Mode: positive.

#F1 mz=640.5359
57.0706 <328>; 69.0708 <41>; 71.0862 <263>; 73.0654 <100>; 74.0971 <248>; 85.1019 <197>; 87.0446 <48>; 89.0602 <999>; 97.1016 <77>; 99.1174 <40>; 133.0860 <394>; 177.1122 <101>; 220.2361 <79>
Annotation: The ion is C34H74NO9+. Likely class: Organooxygen compounds. Estimated probability 0.98. RT 11.9 min.
Peak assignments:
  99.1174 = C7H15+
  97.1016 = C7H13+
  87.0446 = C4H7O2+
  85.1019 = C6H13+
  73.0654 = C4H9O+
  71.0862 = C5H11+
  69.0708 = C5H9+
  57.0706 = C4H9+

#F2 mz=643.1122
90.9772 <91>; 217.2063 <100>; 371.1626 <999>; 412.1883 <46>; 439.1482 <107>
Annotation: No confident match or formula. RT 13.0 min.

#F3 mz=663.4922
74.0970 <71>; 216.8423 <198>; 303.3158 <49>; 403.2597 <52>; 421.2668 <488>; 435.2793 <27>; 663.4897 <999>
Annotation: Unassigned. RT 12.6 min.

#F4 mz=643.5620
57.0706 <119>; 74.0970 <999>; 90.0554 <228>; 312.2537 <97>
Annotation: Formula only (level 4): ion C37H75N2O6+; adduct uncertain. RT 12.2 min.
Peak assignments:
  312.2537 = C18H34NO3+
  90.0554 = C3H8NO2+
  74.0970 = C4H12N+
  57.0706 = C4H9+

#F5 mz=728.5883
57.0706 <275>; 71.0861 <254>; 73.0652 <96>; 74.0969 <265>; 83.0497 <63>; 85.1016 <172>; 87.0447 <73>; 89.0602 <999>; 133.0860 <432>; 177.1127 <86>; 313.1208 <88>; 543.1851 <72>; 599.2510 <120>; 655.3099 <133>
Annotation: The ion is C38H82NO11+. Estimated probability 0.94. RT 11.9 min.
Peak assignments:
  87.0447 = C4H7O2+
  85.1016 = C6H13+
  83.0497 = C5H7O+
  73.0652 = C4H9O+
  71.0861 = C5H11+
  57.0706 = C4H9+

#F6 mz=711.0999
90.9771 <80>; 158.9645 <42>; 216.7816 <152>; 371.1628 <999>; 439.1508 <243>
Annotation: Not annotated. RT 13.0 min.

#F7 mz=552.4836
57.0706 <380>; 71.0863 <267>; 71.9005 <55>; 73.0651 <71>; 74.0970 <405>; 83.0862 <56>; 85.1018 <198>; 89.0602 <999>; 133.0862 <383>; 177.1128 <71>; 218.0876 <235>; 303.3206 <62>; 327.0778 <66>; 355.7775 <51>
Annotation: The ion is C30H66NO7+. Estimated probability 0.95. RT 11.9 min.
Peak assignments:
  85.1018 = C6H13+
  83.0862 = C6H11+
  73.0651 = C4H9O+
  71.0863 = C5H11+
  57.0706 = C4H9+

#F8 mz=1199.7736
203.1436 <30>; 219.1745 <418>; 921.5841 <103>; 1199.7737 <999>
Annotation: C73H108O12, seen as [M+Na]+; assigned to Antioxidant 1010, CC(C)(C)c1cc(CCC(=O)OCC(COC(=O)CCc2cc(C(C)(C)C)c(O)c(C(C)(C)C)c2)(COC(=O)CCc2cc(C(C)(C)C)c(O)c(C(C)(C)C)c2)COC(=O)CCc2cc(C(C)(C)C)c(O)c(C(C)(C)C)c2)cc(C(C)(C)C)c1O. Estimated probability 0.93. RT 12.8 min.
Possible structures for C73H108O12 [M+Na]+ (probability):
  Antioxidant 1010, CC(C)(C)c1cc(CCC(=O)OCC(COC(=O)CCc2cc(C(C)(C)C)c(O)c(C(C)(C)C)c2)(COC(=O)CCc2cc(C(C)(C)C)c(O)c(C(C)(C)C)c2)COC(=O)CCc2cc(C(C)(C)C)c(O)c(C(C)(C)C)c2)cc(C(C)(C)C)c1O 93%
  none of these 7%
Peak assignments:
  1199.7737 = C73H108NaO12+ precursor
  219.1745 = C15H23O+
  203.1436 = C14H19O+

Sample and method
Source given for the study: environmental samples
Mass spectrometer: Q Exactive HF
Preparation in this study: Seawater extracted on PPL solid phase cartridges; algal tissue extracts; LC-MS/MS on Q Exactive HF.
Sample: material: seawater dissolved organic matter; extract: PPL solid phase extraction; water position: Mid_water; setting: kelp forest site 1
Title: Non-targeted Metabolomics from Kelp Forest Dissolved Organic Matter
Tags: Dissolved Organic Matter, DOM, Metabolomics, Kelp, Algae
